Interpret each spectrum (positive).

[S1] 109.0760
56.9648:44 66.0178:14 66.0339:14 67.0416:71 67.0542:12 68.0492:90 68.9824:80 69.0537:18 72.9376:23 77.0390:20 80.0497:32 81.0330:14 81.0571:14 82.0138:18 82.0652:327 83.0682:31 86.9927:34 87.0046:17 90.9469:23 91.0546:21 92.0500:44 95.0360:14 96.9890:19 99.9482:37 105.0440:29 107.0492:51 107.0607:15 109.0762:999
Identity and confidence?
Ion C6H9N2+, likely [M+H]+ of C6H8N2; structure open. (p = 0.91). Elutes at 424 s.
Chance of each structure for C6H8N2 [M+H]+: 2,5-dimethylpyrazine, Cc1cnc(C)cn1 (0.26); 6-ethylidene-1H-pyrimidine, CC=C1C=CN=CN1 (0.03); something else (0.71)

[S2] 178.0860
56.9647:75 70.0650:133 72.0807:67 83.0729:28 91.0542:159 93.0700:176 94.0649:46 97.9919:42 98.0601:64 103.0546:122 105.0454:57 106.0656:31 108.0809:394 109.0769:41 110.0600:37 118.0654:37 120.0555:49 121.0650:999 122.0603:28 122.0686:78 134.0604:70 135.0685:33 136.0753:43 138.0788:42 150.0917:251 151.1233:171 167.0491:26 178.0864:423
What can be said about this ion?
The ion is C10H12NO2+. (p = 0.99). Elutes at 400 s.

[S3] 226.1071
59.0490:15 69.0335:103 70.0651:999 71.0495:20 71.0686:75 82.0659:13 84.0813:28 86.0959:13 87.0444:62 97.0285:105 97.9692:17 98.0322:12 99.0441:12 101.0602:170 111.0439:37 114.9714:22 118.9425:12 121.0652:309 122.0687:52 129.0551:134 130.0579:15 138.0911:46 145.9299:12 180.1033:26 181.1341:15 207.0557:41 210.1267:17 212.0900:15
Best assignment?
Ion C11H16NO4+, likely [M+H]+ of C11H15NO4; structure open. (p = 0.78). Elutes at 444 s.

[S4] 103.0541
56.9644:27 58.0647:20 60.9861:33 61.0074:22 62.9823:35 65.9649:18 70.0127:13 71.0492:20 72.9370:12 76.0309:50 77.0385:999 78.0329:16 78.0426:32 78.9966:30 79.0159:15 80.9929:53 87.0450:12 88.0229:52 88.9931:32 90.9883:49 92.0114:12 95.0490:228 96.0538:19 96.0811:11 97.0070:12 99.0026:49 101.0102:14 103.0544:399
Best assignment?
The ion is C8H7+. Another ion of the same compound would help confirm this. (p = 0.98). Elutes at 433 s.

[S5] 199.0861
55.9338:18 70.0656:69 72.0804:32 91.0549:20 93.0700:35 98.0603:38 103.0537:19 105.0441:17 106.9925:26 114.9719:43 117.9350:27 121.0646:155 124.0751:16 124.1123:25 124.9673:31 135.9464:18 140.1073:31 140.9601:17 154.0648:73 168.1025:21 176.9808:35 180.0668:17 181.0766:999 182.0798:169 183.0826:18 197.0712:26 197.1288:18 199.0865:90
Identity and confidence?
Ion C12H11N2O+, likely [M+H]+ of C12H10N2O; structure open. (p = 0.94). Elutes at 434 s.

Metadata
Species: Streptomyces
Mass spectrometer: maXis
Preparation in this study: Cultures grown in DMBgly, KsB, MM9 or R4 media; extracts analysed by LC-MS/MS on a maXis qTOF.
Medium: R4
Strain: DH12
Dataset: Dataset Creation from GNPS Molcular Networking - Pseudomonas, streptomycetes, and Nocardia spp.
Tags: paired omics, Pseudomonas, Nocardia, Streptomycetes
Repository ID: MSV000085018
